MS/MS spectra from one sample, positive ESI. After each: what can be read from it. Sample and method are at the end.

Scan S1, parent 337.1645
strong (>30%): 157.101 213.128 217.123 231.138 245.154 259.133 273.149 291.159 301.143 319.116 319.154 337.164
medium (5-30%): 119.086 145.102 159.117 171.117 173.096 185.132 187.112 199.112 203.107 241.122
Ion C18H25O6+, likely [M+H]+ of C18H24O6; structure open. It comes off at 6.9 min.
Peak formulas, by exact mass: 337.164 C18H25O6+ (precursor) | 319.154 C18H23O5+ loss of H2O | 301.143 C18H21O4+ loss of 2 H2O | 291.159 C17H23O4+ loss of CH2O2 | 273.149 C17H21O3+ loss of CH2O2 + H2O | 259.133 C16H19O3+ loss of C2H6O3 | 245.154 C16H21O2+ loss of C2H4O4 | 241.122 C16H17O2+ loss of C2H8O4 | 231.138 C15H19O2+ | 217.123 C14H17O2+ | 213.128 C15H17O+ | 203.107 C13H15O2+ | 199.112 C14H15O+ | 187.112 C13H15O+ | 185.132 C14H17+ | 173.096 C12H13O+ | 171.117 C13H15+ | 159.117 C12H15+ | 157.101 C12H13+ | 145.102 C11H13+ | 119.086 C9H11+

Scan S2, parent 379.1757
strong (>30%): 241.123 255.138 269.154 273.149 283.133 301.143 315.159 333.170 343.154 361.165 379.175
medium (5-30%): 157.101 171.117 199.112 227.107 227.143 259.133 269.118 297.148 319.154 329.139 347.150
Ion C20H27O7+, likely [M+H]+ of C20H26O7; structure open. It comes off at 6.9 min.
Peak formulas, by exact mass: 379.175 C20H27O7+ (precursor) | 361.165 C20H25O6+ loss of H2O | 347.150 C19H23O6+ loss of CH4O | 343.154 C20H23O5+ loss of 2 H2O | 333.170 C19H25O5+ loss of CH2O2 | 329.139 C19H21O5+ loss of CH6O2 | 319.154 C18H23O5+ loss of C2H4O2 | 315.159 C19H23O4+ loss of CH2O2 + H2O | 301.143 C18H21O4+ loss of C2H6O3 | 297.148 C19H21O3+ loss of CH6O4 | 283.133 C18H19O3+ loss of C2H8O4 | 273.149 C17H21O3+ | 269.154 C18H21O2+ | 269.118 C17H17O3+ | 259.133 C16H19O3+ | 255.138 C17H19O2+ | 241.123 C16H17O2+ | 227.143 C16H19O+ | 227.107 C15H15O2+ | 199.112 C14H15O+ | 171.117 C13H15+ | 157.101 C12H13+

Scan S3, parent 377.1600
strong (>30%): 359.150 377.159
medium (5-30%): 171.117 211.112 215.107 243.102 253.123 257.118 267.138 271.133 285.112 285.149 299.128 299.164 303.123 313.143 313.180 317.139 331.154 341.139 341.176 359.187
Ion formula C20H25O7+; adduct and structure open. It comes off at 6.9 min.
Peak formulas, by exact mass: 377.159 C20H25O7+ (precursor) | 359.150 C20H23O6+ loss of H2O | 341.139 C20H21O5+ loss of 2 H2O | 331.154 C19H23O5+ loss of CH2O2 | 317.139 C18H21O5+ loss of C2H4O2 | 313.143 C19H21O4+ loss of CH2O2 + H2O | 303.123 C17H19O5+ loss of C3H6O2 | 299.164 C19H23O3+ loss of CH2O4 | 299.128 C18H19O4+ loss of C2H6O3 | 285.149 C18H21O3+ loss of C2H4O4 | 285.112 C17H17O4+ loss of C3H8O3 | 271.133 C17H19O3+ | 267.138 C18H19O2+ | 257.118 C16H17O3+ | 253.123 C17H17O2+ | 243.102 C15H15O3+ | 215.107 C14H15O2+ | 211.112 C15H15O+ | 171.117 C13H15+

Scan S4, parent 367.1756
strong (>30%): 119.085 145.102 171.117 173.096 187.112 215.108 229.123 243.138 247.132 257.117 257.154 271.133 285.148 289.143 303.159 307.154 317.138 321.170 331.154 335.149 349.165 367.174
Ion C19H27O7+, likely [M+H]+ of C19H26O7; structure open. It comes off at 7.0 min.
Peak formulas, by exact mass: 367.174 C19H27O7+ (precursor) | 349.165 C19H25O6+ loss of H2O | 335.149 C18H23O6+ loss of CH4O | 331.154 C19H23O5+ loss of 2 H2O | 321.170 C18H25O5+ loss of CH2O2 | 317.138 C18H21O5+ loss of CH6O2 | 307.154 C17H23O5+ loss of C2H4O2 | 303.159 C18H23O4+ loss of CH2O2 + H2O | 289.143 C17H21O4+ loss of C2H6O3 | 285.148 C18H21O3+ loss of CH6O4 | 271.133 C17H19O3+ loss of C2H8O4 | 257.154 C17H21O2+ | 257.117 C16H17O3+ | 247.132 C15H19O3+ | 243.138 C16H19O2+ | 229.123 C15H17O2+ | 215.108 C14H15O2+ | 187.112 C13H15O+ | 173.096 C12H13O+ | 171.117 C13H15+ | 145.102 C11H13+ | 119.085 C9H11+

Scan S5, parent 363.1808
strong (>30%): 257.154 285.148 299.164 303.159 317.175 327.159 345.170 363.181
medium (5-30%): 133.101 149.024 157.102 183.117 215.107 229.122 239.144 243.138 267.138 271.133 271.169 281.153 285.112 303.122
Ion formula C20H27O6+; adduct and structure open. It comes off at 7.0 min.
Peak formulas, by exact mass: 363.181 C20H27O6+ (precursor) | 345.170 C20H25O5+ loss of H2O | 327.159 C20H23O4+ loss of 2 H2O | 317.175 C19H25O4+ loss of CH2O2 | 303.159 C18H23O4+ loss of C2H4O2 | 303.122 C17H19O5+ loss of C3H8O | 299.164 C19H23O3+ loss of CH2O2 + H2O | 285.148 C18H21O3+ loss of C2H6O3 | 285.112 C17H17O4+ loss of C3H10O2 | 281.153 C19H21O2+ loss of CH6O4 | 271.169 C18H23O2+ loss of C2H4O4 | 271.133 C17H19O3+ loss of C3H8O3 | 267.138 C18H19O2+ loss of C2H8O4 | 257.154 C17H21O2+ | 243.138 C16H19O2+ | 239.144 C17H19O+ | 229.122 C15H17O2+ | 215.107 C14H15O2+ | 183.117 C14H15+ | 157.102 C12H13+ | 149.024 C8H5O3+ | 133.101 C10H13+

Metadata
Source given for the study: environmental samples
Mass spectrometer: Q-Exactive
Preparation in this study: Dissolved organic matter extracts analysed by untargeted LC-MS/MS on a Q-Exactive instrument.
Method: Q-Exactive LC-MS/MS
Material: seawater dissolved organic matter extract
Dataset: DOM Scripps Pier - 02162016
Accession: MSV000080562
